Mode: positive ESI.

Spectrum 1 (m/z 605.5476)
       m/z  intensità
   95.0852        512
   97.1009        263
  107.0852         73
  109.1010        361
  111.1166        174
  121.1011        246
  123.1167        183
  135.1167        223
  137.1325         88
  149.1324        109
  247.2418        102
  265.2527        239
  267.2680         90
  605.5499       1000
C39H73O4+; most likely C39H74O5 as [M+H-H2O]+. No structure assigned. Class: Glycerolipids. Retention 59.9 min.
Assigned peaks: m/z 95.0852 C7H11+; m/z 97.1009 C7H13+; m/z 107.0852 C8H11+; m/z 109.1010 C8H13+; m/z 111.1166 C8H15+; m/z 121.1011 C9H13+; m/z 123.1167 C9H15+; m/z 135.1167 C10H15+; m/z 137.1325 C10H17+; m/z 149.1324 C11H17+; m/z 247.2418 C18H31+; m/z 265.2527 C18H33O+; m/z 267.2680 C18H35O+; m/z 605.5499 C39H73O4+ (precursor)

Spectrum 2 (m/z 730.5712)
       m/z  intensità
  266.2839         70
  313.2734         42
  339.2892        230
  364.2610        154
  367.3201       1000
The ion is C41H81NO7P+. Class: Glycerophospholipids. Retention 60.3 min.
Assigned peaks: m/z 266.2839 C18H36N+; m/z 313.2734 C19H37O3+; m/z 339.2892 C21H39O3+; m/z 364.2610 C18H39NO4P+; m/z 367.3201 C23H43O3+

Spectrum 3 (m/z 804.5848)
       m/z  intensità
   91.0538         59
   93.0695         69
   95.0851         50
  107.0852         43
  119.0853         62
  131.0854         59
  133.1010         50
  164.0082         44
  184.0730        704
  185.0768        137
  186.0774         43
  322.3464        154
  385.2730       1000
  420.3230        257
The ion is C47H83NO7P+. Class: Glycerophospholipids. Retention 60.4 min.
Assigned peaks: m/z 91.0538 C7H7+; m/z 93.0695 C7H9+; m/z 95.0851 C7H11+; m/z 107.0852 C8H11+; m/z 119.0853 C9H11+; m/z 131.0854 C10H11+; m/z 133.1010 C10H13+; m/z 184.0730 C5H15NO4P+; m/z 322.3464 C22H44N+; m/z 385.2730 C25H37O3+; m/z 420.3230 C22H47NO4P+

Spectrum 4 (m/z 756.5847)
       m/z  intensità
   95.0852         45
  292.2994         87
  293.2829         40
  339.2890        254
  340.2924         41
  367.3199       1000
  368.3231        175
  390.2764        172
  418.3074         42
The ion is C43H83NO7P+. Class: Glycerophospholipids. Retention 60.5 min.
Assigned peaks: m/z 95.0852 C7H11+; m/z 292.2994 C20H38N+; m/z 293.2829 C20H37O+; m/z 339.2890 C21H39O3+; m/z 367.3199 C23H43O3+; m/z 390.2764 C20H41NO4P+; m/z 418.3074 C22H45NO4P+

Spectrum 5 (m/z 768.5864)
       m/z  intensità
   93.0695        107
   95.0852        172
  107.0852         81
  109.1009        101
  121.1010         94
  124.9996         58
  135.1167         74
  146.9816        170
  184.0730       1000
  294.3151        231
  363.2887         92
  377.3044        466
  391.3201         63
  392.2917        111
The ion is C44H83NO7P+. Retention 61.0 min.
Assigned peaks: m/z 93.0695 C7H9+; m/z 95.0852 C7H11+; m/z 107.0852 C8H11+; m/z 109.1009 C8H13+; m/z 121.1010 C9H13+; m/z 124.9996 C2H6O4P+; m/z 135.1167 C10H15+; m/z 184.0730 C5H15NO4P+; m/z 294.3151 C20H40N+; m/z 363.2887 C23H39O3+; m/z 377.3044 C24H41O3+; m/z 391.3201 C25H43O3+; m/z 392.2917 C20H43NO4P+

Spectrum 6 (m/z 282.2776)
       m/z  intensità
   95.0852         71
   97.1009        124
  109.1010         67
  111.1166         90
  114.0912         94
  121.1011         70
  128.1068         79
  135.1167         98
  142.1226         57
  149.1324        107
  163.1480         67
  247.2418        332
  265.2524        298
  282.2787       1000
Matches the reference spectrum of FA 18:1 amide: C18H35NO, ion [M+H]+. Retention 61.1 min.
Assigned peaks: m/z 95.0852 C7H11+; m/z 97.1009 C7H13+; m/z 109.1010 C8H13+; m/z 111.1166 C8H15+; m/z 114.0912 C6H12NO+; m/z 121.1011 C9H13+; m/z 128.1068 C7H14NO+; m/z 135.1167 C10H15+; m/z 142.1226 C8H16NO+; m/z 149.1324 C11H17+; m/z 247.2418 C18H31+; m/z 265.2524 C18H33O+; m/z 282.2787 C18H36NO+ (precursor)

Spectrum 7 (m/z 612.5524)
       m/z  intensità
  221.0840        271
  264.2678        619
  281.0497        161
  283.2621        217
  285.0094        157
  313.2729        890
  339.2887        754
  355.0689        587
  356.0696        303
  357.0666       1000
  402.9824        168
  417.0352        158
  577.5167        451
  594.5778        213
Precursor ion composition C37H74NO5+; no structure assigned. Retention 61.2 min.
Assigned peaks: m/z 264.2678 C18H34N+; m/z 283.2621 C18H35O2+; m/z 313.2729 C19H37O3+; m/z 339.2887 C21H39O3+; m/z 577.5167 C37H69O4+

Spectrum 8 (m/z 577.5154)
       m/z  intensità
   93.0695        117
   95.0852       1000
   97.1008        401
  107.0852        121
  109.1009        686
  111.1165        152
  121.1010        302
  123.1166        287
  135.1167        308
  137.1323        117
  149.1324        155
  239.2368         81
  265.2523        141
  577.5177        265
The ion is C37H69O4+. Class: Glycerolipids. Retention 61.2 min.
Assigned peaks: m/z 93.0695 C7H9+; m/z 95.0852 C7H11+; m/z 97.1008 C7H13+; m/z 107.0852 C8H11+; m/z 109.1009 C8H13+; m/z 111.1165 C8H15+; m/z 121.1010 C9H13+; m/z 123.1166 C9H15+; m/z 135.1167 C10H15+; m/z 137.1323 C10H17+; m/z 149.1324 C11H17+; m/z 239.2368 C16H31O+; m/z 265.2523 C18H33O+; m/z 577.5177 C37H69O4+ (precursor)

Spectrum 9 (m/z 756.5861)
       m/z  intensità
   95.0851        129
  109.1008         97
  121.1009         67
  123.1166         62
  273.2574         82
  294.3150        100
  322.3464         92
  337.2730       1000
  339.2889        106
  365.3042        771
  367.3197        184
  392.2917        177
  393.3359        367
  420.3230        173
The ion is C43H83NO7P+. Retention 61.5 min.
Assigned peaks: m/z 95.0851 C7H11+; m/z 109.1008 C8H13+; m/z 121.1009 C9H13+; m/z 123.1166 C9H15+; m/z 273.2574 C20H33+; m/z 294.3150 C20H40N+; m/z 322.3464 C22H44N+; m/z 337.2730 C21H37O3+; m/z 339.2889 C21H39O3+; m/z 365.3042 C23H41O3+; m/z 367.3197 C23H43O3+; m/z 392.2917 C20H43NO4P+; m/z 393.3359 C25H45O3+; m/z 420.3230 C22H47NO4P+

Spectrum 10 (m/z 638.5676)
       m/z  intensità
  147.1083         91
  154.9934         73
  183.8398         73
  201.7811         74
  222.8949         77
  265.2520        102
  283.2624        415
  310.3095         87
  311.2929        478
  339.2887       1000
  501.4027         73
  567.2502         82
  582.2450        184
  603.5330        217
Fragments are those of a diacylglycerol. Mass fits DG 18:1_18:1, C39H72O5, as [M+NH4]+. Retention 61.7 min.
Assigned peaks: m/z 265.2520 C18H33O+; m/z 283.2624 C18H35O2+; m/z 310.3095 C20H40NO+; m/z 311.2929 C20H39O2+; m/z 339.2887 C21H39O3+; m/z 603.5330 C39H71O4+

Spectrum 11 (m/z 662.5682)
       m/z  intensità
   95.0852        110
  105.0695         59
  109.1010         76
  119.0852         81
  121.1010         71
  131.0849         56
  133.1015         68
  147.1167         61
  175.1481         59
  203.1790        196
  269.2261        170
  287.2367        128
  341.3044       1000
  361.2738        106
C41H72O5, seen as [M+NH4]+: DG 18:0_20:4. Retention 61.8 min.
Assigned peaks: m/z 95.0852 C7H11+; m/z 105.0695 C8H9+; m/z 109.1010 C8H13+; m/z 119.0852 C9H11+; m/z 121.1010 C9H13+; m/z 131.0849 C10H11+; m/z 133.1015 C10H13+; m/z 147.1167 C11H15+; m/z 175.1481 C13H19+; m/z 203.1790 C15H23+; m/z 269.2261 C20H29+; m/z 287.2367 C20H31O+; m/z 341.3044 C21H41O3+; m/z 361.2738 C23H37O3+

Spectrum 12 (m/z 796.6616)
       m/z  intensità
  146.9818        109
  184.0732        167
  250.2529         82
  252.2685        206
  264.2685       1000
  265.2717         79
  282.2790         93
Fragments are those of a hexosylceramide. Mass fits HexCer 18:1;O2/23:1, C47H89NO8, as [M+H]+. Double-bond positions are not determined. Retention 61.8 min.
Assigned peaks: m/z 250.2529 C17H32N+; m/z 252.2685 C17H34N+; m/z 264.2685 C18H34N+; m/z 282.2790 C18H36NO+

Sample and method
Species: Homo sapiens
Instrument: LTQ Orbitrap Velos
Preparation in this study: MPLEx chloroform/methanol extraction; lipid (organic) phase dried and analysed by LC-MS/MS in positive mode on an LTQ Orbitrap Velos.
Treatment: MERS-CoV expressing RFP infection
Material: Calu-3 2B4 cells
Time: 12 hours
Method: lipidomics, positive mode
Study: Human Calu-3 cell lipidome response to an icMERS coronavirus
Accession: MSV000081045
